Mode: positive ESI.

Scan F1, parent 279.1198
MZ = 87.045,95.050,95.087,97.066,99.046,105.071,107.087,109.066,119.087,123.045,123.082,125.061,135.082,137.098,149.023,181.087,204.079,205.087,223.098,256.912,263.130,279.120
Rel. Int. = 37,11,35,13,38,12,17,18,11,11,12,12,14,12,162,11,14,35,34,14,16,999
assignment = -,C6H7O+,-,-,-,C8H9+,-,C7H9O+,-,C7H7O2+,-,-,C9H11O+,-,C8H5O3+,C10H13O3+ (C3H7NaO2 lost),-,-,C12H15O4+ (CH5NaO lost),-,-,precursor
Ion formula C13H20NaO5+; adduct and structure open. This ion alone may not settle the call. Estimated probability 0.96. Observed at 2.0 min.

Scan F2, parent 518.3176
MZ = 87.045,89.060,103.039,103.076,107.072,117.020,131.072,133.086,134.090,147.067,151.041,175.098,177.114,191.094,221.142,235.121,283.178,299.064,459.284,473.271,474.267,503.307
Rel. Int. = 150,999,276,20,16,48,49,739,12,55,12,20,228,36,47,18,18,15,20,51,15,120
assignment = C4H7O2+,C4H9O2+,C4H7O3+,-,-,-,-,C6H13O3+,-,-,-,-,C11H15NO+•,-,-,-,-,-,-,-,-,-
Ion formula C22H48NO12+; adduct and structure open. Likely class: Carboxylic acids and derivatives. Estimated probability 0.94. Observed at 2.3 min.

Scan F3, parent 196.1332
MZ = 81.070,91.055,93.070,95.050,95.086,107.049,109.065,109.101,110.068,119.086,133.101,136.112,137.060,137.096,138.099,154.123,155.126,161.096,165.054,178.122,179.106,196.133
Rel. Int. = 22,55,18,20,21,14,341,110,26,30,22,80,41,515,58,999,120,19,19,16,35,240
assignment = -,C7H7+,-,-,-,-,C7H9O+ (C4H9NO lost),C8H13+ (C3H5NO2 lost),-,-,-,C9H14N+ (C2H4O2 lost),C8H9O2+ (C3H9N lost),C9H13O+ (C2H5NO lost),-,C9H16NO+ (C2H2O lost),-,-,-,-,-,precursor
Ion formula C11H18NO2+; adduct and structure open. Estimated probability 1.00. Observed at 2.4 min.

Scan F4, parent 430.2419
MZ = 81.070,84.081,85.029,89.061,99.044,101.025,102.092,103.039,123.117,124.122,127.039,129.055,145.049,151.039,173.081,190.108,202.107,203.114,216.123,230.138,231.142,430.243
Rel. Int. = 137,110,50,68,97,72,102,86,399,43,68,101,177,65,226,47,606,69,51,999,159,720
assignment = C6H9+,C5H10N+,C4H5O2+,-,C5H7O2+,-,C5H12NO+,C4H7O3+,C9H15+,-,C6H7O3+,C6H9O3+,C6H9O4+,C8H7O3+,C8H13O4+,C8H16NO4+,C9H16NO4+,-,C10H18NO4+,C11H20NO4+,-,precursor
Ion C21H36NO8+, likely [M+H]+ of C21H35NO8; structure open. Estimated probability 0.91. Observed at 2.6 min.
Chance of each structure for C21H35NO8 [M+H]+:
- CCOC(=O)CCC(=O)OCCN1C(C)(C)CC(OC(=O)CCC(=O)O)CC1(C)C (in silico): 0.20
- other: 0.80

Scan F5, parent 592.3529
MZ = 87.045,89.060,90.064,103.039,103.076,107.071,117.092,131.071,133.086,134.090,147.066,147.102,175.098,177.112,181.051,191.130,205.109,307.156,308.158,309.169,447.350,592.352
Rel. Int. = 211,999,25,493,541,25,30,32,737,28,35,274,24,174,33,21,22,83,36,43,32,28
assignment = C4H7O2+,C4H9O2+,-,C4H7O3+,C5H11O2+,-,-,-,C6H13O3+,-,-,C7H15O3+,-,C8H17O4+,-,-,-,C17H23O5+,-,-,-,precursor
Ion C25H54NO14+, likely [M+NH4]+ of C25H50O14; structure open. Estimated probability 0.98. Observed at 2.7 min.
Chance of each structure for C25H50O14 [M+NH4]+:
- COC(=O)COCCOCCOCCOCCOCCOCCOCCOCCOCCOCCOCCO: 0.18
- other: 0.82

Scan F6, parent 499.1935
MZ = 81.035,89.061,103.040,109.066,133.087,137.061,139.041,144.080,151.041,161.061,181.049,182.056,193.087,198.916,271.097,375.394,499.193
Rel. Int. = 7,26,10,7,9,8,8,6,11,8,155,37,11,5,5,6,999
assignment = C5H5O+,-,-,-,C6H13O3+,-,-,-,-,-,C9H9O4+,-,-,-,-,-,precursor
Ion C25H32NaO9+, likely [M+Na]+ of C25H32O9; structure open. This ion alone may not settle the call. Estimated probability 0.91. Observed at 2.9 min.

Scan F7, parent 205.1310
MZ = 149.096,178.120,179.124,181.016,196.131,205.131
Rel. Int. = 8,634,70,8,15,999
assignment = -,C9H17NNaO+ (HCN lost),-,-,-,precursor
Ion formula C10H18N2NaO+; adduct and structure open. Estimated probability 0.94. Observed at 2.9 min.

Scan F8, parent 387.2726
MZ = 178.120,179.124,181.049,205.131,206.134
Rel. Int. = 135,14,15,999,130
assignment = C9H17NNaO+,-,-,C10H18N2NaO+,-
Ion formula C20H36N4NaO2+; adduct and structure open. Estimated probability 0.98. Observed at 2.9 min.

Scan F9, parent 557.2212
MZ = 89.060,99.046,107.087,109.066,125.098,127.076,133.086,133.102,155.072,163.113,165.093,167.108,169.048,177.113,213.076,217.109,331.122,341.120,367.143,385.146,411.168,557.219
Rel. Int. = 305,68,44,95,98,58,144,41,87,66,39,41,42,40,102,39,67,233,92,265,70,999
assignment = C4H9O2+,-,C8H11+,-,-,C7H11O2+,C6H13O3+,C10H13+,-,C11H15O+,-,-,C6H10NaO4+,C8H17O4+,C10H13O5+,-,-,C14H22NaO8+,-,C16H26NaO9+,C20H27O9+,precursor
Ion C24H38NaO13+, likely [M+Na]+ of C24H38O13; structure open. Estimated probability 0.91. Observed at 3.8 min.
Chance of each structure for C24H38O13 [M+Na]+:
- O=C(O)CCCCC(=O)OCCOC(=O)CCCCC(=O)OCCOC(=O)CCCCC(=O)OCCO (in silico): 0.14
- other: 0.86

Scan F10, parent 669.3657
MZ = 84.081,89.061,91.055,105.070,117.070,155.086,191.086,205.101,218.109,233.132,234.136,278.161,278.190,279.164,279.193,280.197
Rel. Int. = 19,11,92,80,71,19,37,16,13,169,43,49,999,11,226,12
assignment = -,-,C7H7+,C8H9+,C9H9+,-,-,-,-,C18H17+,-,-,C20H24N+,-,-,-
Ion formula C42H50N2NaO4+; adduct and structure open. Estimated probability 0.91. Observed at 3.8 min.
Chance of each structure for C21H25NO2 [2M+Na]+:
- CN(C)CCCC1(OC=O)c2ccccc2CCc2ccccc21 (in silico): 0.15
- other: 0.85

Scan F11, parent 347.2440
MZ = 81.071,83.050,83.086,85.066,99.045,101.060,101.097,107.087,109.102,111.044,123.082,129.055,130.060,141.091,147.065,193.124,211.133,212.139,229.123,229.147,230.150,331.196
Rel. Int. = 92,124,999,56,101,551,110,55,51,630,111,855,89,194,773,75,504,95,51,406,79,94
assignment = -,-,C6H11+,C5H9O+,-,C5H9O2+,-,-,C8H13+,C6H7O2+,-,C6H9O3+,-,C8H13O2+,C6H11O4+,-,-,-,-,-,-,-
Ion C18H35O6+, likely [M+H]+ of C18H34O6; structure open. Likely class: Fatty Acyls. Estimated probability 0.97. Observed at 4.0 min.
Chance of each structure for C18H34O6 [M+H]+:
- bis(6-hydroxyhexyl) hexanedioate, O=C(CCCCC(=O)OCCCCCCO)OCCCCCCO: 0.21
- other: 0.79

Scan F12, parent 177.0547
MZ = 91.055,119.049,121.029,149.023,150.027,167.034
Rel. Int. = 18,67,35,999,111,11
assignment = -,C8H7O+ (C2H2O2 lost),-,C8H5O3+ (C2H4 lost),-,-
Ion formula C10H9O3+; adduct and structure open. Estimated probability 0.96. Observed at 4.4 min.

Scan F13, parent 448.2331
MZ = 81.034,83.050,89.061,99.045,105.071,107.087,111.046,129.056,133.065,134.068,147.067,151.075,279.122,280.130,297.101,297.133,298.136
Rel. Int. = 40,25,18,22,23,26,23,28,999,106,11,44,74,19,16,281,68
assignment = C5H5O+,-,-,-,-,-,-,-,C9H9O+,-,-,C9H11O2+,C15H19O5+,-,-,C15H21O6+,-
Ion C24H34NO7+, likely [M+NH4]+ of C24H30O7; structure open. Likely class: Benzene and substituted derivatives. Estimated probability 0.91. Observed at 4.6 min.

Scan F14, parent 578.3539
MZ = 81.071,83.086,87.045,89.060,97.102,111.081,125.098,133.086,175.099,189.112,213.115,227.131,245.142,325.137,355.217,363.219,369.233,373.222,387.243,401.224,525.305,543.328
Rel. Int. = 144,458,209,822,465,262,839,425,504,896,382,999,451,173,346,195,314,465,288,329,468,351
assignment = C6H9+,C6H11+,C4H7O2+,C4H9O2+,C7H13+,C7H11O+,-,C6H13O3+,-,C9H17O4+,C14H15NO+•,C15H17NO+•,C15H19NO2+•,-,-,-,-,C19H33O7+,-,-,C28H45O9+ (2 H2O + NH3 lost),-
Ion formula C28H52NO11+; adduct and structure open. Estimated probability 0.99. Observed at 4.7 min.

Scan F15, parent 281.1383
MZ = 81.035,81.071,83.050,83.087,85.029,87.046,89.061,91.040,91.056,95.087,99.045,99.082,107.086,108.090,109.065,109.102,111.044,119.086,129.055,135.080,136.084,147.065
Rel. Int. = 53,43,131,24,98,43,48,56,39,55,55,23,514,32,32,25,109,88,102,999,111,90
assignment = -,-,C5H7O+,-,C4H5O2+,-,-,-,-,-,-,-,C8H11+,-,-,-,C6H7O2+,C9H11+,C6H9O3+,C9H11O+,-,C6H11O4+
Ion formula C15H21O5+; adduct and structure open. Estimated probability 0.99. Observed at 4.9 min.
Chance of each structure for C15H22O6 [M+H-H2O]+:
- Cc1ccc(C2OC(CO)C(O)C(C(O)CO)O2)cc1C: 0.09
- Cc1ccc(C2OCC(O)C(C(O)C(O)CO)O2)c(C)c1: 0.05
- other: 0.86

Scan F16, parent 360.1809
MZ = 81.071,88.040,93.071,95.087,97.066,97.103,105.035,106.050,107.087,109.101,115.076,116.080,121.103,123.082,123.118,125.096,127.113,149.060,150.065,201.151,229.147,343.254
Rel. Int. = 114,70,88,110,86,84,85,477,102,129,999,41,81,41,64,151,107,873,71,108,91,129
assignment = -,-,-,-,-,-,-,-,-,C8H13+,C6H11O2+,-,-,C8H11O+,-,C8H13O+,-,C9H9O2+,-,C14H19N+•,-,-
Ion formula C20H26NO5+; adduct and structure open. Estimated probability 0.94. Observed at 5.0 min.

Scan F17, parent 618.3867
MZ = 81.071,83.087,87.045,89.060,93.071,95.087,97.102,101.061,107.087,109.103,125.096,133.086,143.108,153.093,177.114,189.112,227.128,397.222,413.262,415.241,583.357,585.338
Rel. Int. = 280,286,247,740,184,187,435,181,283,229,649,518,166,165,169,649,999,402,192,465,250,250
assignment = -,-,-,C4H9O2+,-,-,C7H13+,C5H9O2+,-,-,C8H13O+,C6H13O3+,-,-,-,C9H17O4+,C12H19O4+,C21H33O7+,-,-,-,-
Ion formula C31H56NO11+; adduct and structure open. Estimated probability 0.95. Observed at 5.1 min.

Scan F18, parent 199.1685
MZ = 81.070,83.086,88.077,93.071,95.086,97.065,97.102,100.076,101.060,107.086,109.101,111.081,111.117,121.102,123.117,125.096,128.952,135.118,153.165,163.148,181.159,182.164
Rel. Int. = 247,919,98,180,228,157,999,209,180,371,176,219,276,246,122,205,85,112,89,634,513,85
assignment = C6H9+,C6H11+,-,C7H9+,C7H11+,C6H9O+,C7H13+,-,C5H9O2+ (C7H14 lost),C8H11+ (C4H12O2 lost),C8H13+ (C4H10O2 lost),C7H11O+ (C5H12O lost),C8H15+ (C4H8O2 lost),C9H13+ (C3H10O2 lost),C9H15+ (C3H8O2 lost),C8H13O+ (C4H10O lost),-,-,-,C12H19+ (2 H2O lost),C12H21O+ (H2O lost),-
Ion formula C12H23O2+; adduct and structure open. Estimated probability 0.92. Observed at 5.2 min.

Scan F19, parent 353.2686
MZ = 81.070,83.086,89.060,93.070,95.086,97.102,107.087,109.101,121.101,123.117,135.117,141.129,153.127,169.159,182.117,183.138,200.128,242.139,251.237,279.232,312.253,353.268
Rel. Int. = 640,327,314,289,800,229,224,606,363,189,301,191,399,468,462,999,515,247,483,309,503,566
assignment = C6H9+,C6H11+,-,C7H9+,C7H11+,C7H13+,-,C8H13+,C9H13+,C9H15+,C10H15+,-,C10H17O+,C11H21O+,-,C11H19O2+,-,-,C17H31O+,C18H31O2+ (C3H6O2 lost),-,precursor
Ion formula C21H37O4+; adduct and structure open. Estimated probability 1.00. Observed at 5.3 min.

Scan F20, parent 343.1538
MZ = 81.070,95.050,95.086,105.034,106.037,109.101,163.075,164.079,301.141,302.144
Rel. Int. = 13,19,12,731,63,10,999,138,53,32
assignment = -,-,-,C7H5O+,-,-,C10H11O2+,-,-,-
Ion formula C20H23O5+; adduct and structure open. Estimated probability 1.00. Observed at 5.4 min.

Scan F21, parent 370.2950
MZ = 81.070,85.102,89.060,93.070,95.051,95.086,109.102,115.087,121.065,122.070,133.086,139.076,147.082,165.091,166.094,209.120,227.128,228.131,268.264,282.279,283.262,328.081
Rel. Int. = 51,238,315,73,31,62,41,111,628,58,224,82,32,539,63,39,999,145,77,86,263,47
assignment = C6H9+,C6H13+,-,C7H9+,-,C7H11+,C8H13+,-,C8H9O+,-,-,C8H11O2+,-,C10H13O2+,-,-,C12H19O4+,-,C17H34NO+,C18H36NO+ (C3H4O3 lost),-,-
Ion C21H40NO4+, likely [M+NH4]+ of C21H36O4; structure open. Likely class: Phenol ethers. Estimated probability 0.96. Observed at 5.5 min.
Chance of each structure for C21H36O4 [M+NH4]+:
- CCCCCCC(C)(C)c1ccc(OCCOCCOCCO)cc1: 0.29
- other: 0.71

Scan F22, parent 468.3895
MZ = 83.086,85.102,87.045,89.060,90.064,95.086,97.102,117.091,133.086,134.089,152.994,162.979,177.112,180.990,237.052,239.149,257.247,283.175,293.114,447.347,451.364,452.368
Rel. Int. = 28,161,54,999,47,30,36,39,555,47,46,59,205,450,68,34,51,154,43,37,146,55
assignment = -,C6H13+,C4H7O2+,-,-,-,-,-,-,-,-,-,-,-,-,-,C16H33O2+,C12H27O7+,-,-,C24H51O7+ (NH3 lost),-
Ion C24H54NO7+, likely [M+NH4]+ of C24H50O7; structure open. Estimated probability 0.94. Observed at 5.6 min.
Chance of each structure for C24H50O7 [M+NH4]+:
- Hexaethylene glycol monododecyl ether, CCCCCCCCCCCCOCCOCCOCCOCCOCCOCCO: 0.44
- other: 0.56

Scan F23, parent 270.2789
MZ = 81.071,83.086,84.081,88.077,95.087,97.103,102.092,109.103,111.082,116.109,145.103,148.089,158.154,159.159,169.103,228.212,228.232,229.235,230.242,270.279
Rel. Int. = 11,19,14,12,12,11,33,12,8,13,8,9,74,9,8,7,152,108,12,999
assignment = -,C6H11+,C5H10N+,-,-,-,C5H12NO+,-,-,-,-,-,C9H20NO+,-,-,-,C14H30NO+ (C3H6 lost),-,-,precursor
Ion C17H36NO+, likely [M+H]+ of C17H35NO; structure open. Estimated probability 0.92. Observed at 5.8 min.
Chance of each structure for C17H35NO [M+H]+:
- N-octylnonanamide, CCCCCCCCNC(=O)CCCCCCCC: 0.11
- other: 0.89

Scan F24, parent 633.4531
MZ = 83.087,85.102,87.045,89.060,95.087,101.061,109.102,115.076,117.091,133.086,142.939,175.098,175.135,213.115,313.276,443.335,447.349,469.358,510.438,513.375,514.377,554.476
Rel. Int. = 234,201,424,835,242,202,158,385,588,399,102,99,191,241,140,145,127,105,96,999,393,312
assignment = -,C6H13+,C4H7O2+,C4H9O2+,-,-,C8H13+,C6H11O2+,C6H13O2+,C6H13O3+,-,-,-,-,-,C23H48NaO6+,-,-,-,C27H54NaO7+,-,-
Ion C32H66NaO10+, likely [M+Na]+ of C32H66O10; structure open. Likely class: Organooxygen compounds. This ion alone may not settle the call. Estimated probability 0.92. Observed at 5.8 min.

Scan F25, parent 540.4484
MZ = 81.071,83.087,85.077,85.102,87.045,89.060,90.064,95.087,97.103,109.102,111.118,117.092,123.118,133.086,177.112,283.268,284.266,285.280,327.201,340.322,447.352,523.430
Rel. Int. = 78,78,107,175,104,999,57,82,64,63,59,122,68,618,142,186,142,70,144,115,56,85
assignment = -,-,-,C6H13+,C4H7O2+,-,-,-,-,-,-,C6H13O2+,-,-,-,-,-,C18H37O2+,C14H31O8+,-,-,-
Ion C28H62NO8+, likely [M+NH4]+ of C28H58O8; structure open. Likely class: Organooxygen compounds. Estimated probability 0.94. Observed at 5.8 min.
Chance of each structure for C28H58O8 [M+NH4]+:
- CCCCCCCCCCCCCCOCCOCCOCCOCCOCCOCCOCCO: 0.52
- other: 0.48

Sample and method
Listed for the study as a whole: Homo sapiens, environmental samples
Instrument: Orbitrap (Q-Exactive)
Study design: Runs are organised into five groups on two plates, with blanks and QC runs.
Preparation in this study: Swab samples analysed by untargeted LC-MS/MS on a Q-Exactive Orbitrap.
Sample metadata: material: swab
